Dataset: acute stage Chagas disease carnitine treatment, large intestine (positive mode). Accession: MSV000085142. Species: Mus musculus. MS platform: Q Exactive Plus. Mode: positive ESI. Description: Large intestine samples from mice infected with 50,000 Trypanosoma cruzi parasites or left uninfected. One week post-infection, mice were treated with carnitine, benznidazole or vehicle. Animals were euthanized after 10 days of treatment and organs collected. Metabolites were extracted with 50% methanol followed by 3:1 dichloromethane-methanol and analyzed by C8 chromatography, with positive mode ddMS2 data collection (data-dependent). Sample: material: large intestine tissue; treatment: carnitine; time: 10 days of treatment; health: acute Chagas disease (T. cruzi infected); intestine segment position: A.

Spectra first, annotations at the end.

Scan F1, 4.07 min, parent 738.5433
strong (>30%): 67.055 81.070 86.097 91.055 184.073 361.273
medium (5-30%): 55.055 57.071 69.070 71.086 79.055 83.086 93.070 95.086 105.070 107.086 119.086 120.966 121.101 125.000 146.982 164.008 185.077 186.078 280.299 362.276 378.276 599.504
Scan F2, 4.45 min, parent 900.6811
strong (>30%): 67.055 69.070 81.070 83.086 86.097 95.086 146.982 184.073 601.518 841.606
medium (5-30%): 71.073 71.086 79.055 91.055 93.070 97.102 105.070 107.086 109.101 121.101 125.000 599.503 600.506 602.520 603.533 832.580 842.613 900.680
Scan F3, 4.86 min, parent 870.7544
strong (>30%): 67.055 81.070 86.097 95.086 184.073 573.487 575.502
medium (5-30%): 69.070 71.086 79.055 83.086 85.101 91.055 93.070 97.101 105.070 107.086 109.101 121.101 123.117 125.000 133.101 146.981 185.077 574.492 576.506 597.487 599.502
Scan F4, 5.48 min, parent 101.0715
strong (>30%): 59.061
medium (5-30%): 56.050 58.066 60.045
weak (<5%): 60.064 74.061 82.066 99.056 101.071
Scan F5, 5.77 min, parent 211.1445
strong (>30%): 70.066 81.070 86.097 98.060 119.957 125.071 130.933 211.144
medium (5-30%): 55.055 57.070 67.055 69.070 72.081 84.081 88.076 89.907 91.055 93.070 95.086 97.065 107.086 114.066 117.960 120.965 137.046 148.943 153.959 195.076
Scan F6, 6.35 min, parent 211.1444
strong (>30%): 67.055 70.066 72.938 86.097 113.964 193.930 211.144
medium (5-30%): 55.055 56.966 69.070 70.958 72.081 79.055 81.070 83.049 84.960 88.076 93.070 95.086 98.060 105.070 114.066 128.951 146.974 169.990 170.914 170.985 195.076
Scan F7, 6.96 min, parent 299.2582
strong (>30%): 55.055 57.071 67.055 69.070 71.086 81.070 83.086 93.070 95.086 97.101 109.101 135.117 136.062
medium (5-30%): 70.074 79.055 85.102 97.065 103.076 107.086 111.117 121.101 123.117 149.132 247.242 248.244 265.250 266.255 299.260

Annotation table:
F1 (738.5433): Ion formula C42H77NO7P+; adduct and structure open. Likely class: Glycerophospholipids.
Fragment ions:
- 599.504 = C39H67O4+ loss of C3H10NO3P
- 378.276 = C19H41NO4P+
- 361.273 = C23H37O3+
- 184.073 = C5H15NO4P+
- 125.000 = C2H6O4P+
- 121.101 = C9H13+
- 119.086 = C9H11+
- 107.086 = C8H11+
- 105.070 = C8H9+
- 95.086 = C7H11+
- 93.070 = C7H9+
- 91.055 = C7H7+
- 86.097 = C5H12N+
- 83.086 = C6H11+
- 81.070 = C6H9+
- 79.055 = C6H7+
- 71.086 = C5H11+
- 69.070 = C5H9+
- 67.055 = C5H7+
- 57.071 = C4H9+
- 55.055 = C4H7+
F2 (900.6811): Ion formula C52H96NNaO7P+; adduct and structure open. Likely class: Glycerophospholipids. Another ion of the same compound would help confirm this.
Fragment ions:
- 900.680 = C52H96NNaO7P+ precursor
- 841.606 = C49H87NaO7P+ loss of C3H9N
- 603.533 = C37H72NaO4+
- 146.982 = C2H5NaO4P+
- 121.101 = C9H13+
- 109.101 = C8H13+
- 107.086 = C8H11+
- 105.070 = C8H9+
- 97.102 = C7H13+
- 95.086 = C7H11+
- 93.070 = C7H9+
- 91.055 = C7H7+
- 86.097 = C5H12N+
- 83.086 = C6H11+
- 81.070 = C6H9+
- 79.055 = C6H7+
- 71.086 = C5H11+
- 69.070 = C5H9+
- 67.055 = C5H7+
F3 (870.7544): Formula only (level 4): ion C55H100NO6+; adduct uncertain.
Fragment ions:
- 599.502 = C39H67O4+
- 597.487 = C39H65O4+
- 575.502 = C37H67O4+
- 573.487 = C37H65O4+
- 184.073 = C9H12O4+•
- 133.101 = C10H13+
- 123.117 = C9H15+
- 121.101 = C9H13+
- 109.101 = C8H13+
- 107.086 = C8H11+
- 105.070 = C8H9+
- 97.101 = C7H13+
- 95.086 = C7H11+
- 93.070 = C7H9+
- 91.055 = C7H7+
- 86.097 = C5H12N+
- 85.101 = C6H13+
- 83.086 = C6H11+
- 81.070 = C6H9+
- 79.055 = C6H7+
- 71.086 = C5H11+
- 69.070 = C5H9+
- 67.055 = C5H7+
F4 (101.0715): Likely formula C4H8N2O ([M+H]+, ion C4H9N2O+). Likely class: Carboxylic acids and derivatives.
Candidates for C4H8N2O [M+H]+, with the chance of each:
- CC(=O)N(C)C=N (in silico) (0.20)
- other (0.80)
Fragment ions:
- 101.071 = C4H9N2O+ precursor
- 60.045 = C2H6NO+ loss of C2H3N
- 59.061 = C2H7N2+ loss of C2H2O
- 58.066 = C3H8N+ loss of HNCO
- 56.050 = C3H6N+ loss of CH3NO
F5 (211.1445): Ion formula C11H19N2O2+; adduct and structure open.
Fragment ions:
- 211.144 = C11H19N2O2+ precursor
- 125.071 = C6H9N2O+ loss of C5H10O
- 107.086 = C8H11+ loss of C3H8N2O2
- 98.060 = C5H8NO+ loss of C6H11NO
- 97.065 = C6H9O+ loss of C5H10N2O
- 95.086 = C7H11+ loss of C4H8N2O2
- 93.070 = C7H9+ loss of C4H10N2O2
- 91.055 = C7H7+ loss of C4H12N2O2
- 88.076 = C4H10NO+ loss of C7H9NO
- 86.097 = C5H12N+ loss of C6H7NO2
- 84.081 = C5H10N+ loss of C6H9NO2
- 81.070 = C6H9+ loss of C5H10N2O2
- 72.081 = C4H10N+ loss of C7H9NO2
- 70.066 = C4H8N+ loss of C7H11NO2
- 69.070 = C5H9+ loss of C6H10N2O2
- 67.055 = C5H7+ loss of C6H12N2O2
- 57.070 = C4H9+ loss of C7H10N2O2
- 55.055 = C4H7+ loss of C7H12N2O2
F6 (211.1444): Ion formula C11H19N2O2+; adduct and structure open.
Fragment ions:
- 211.144 = C11H19N2O2+ precursor
- 105.070 = C8H9+ loss of C3H10N2O2
- 98.060 = C5H8NO+ loss of C6H11NO
- 95.086 = C7H11+ loss of C4H8N2O2
- 93.070 = C7H9+ loss of C4H10N2O2
- 88.076 = C4H10NO+ loss of C7H9NO
- 86.097 = C5H12N+ loss of C6H7NO2
- 83.049 = C5H7O+ loss of C6H12N2O
- 81.070 = C6H9+ loss of C5H10N2O2
- 79.055 = C6H7+ loss of C5H12N2O2
- 72.081 = C4H10N+ loss of C7H9NO2
- 70.066 = C4H8N+ loss of C7H11NO2
- 69.070 = C5H9+ loss of C6H10N2O2
- 67.055 = C5H7+ loss of C6H12N2O2
- 55.055 = C4H7+ loss of C7H12N2O2
F7 (299.2582): Ion formula C18H35O3+; adduct and structure open.
Fragment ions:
- 299.260 = C18H35O3+ precursor
- 149.132 = C11H17+ loss of C7H18O3
- 135.117 = C10H15+ loss of C8H20O3
- 123.117 = C9H15+ loss of C9H20O3
- 121.101 = C9H13+ loss of C9H22O3
- 111.117 = C8H15+ loss of C10H20O3
- 109.101 = C8H13+ loss of C10H22O3
- 107.086 = C8H11+ loss of C10H24O3
- 103.076 = C5H11O2+ loss of C13H24O
- 97.101 = C7H13+
- 97.065 = C6H9O+
- 95.086 = C7H11+
- 93.070 = C7H9+
- 85.102 = C6H13+
- 83.086 = C6H11+
- 81.070 = C6H9+
- 79.055 = C6H7+
- 71.086 = C5H11+
- 69.070 = C5H9+
- 67.055 = C5H7+
- 57.071 = C4H9+
- 55.055 = C4H7+
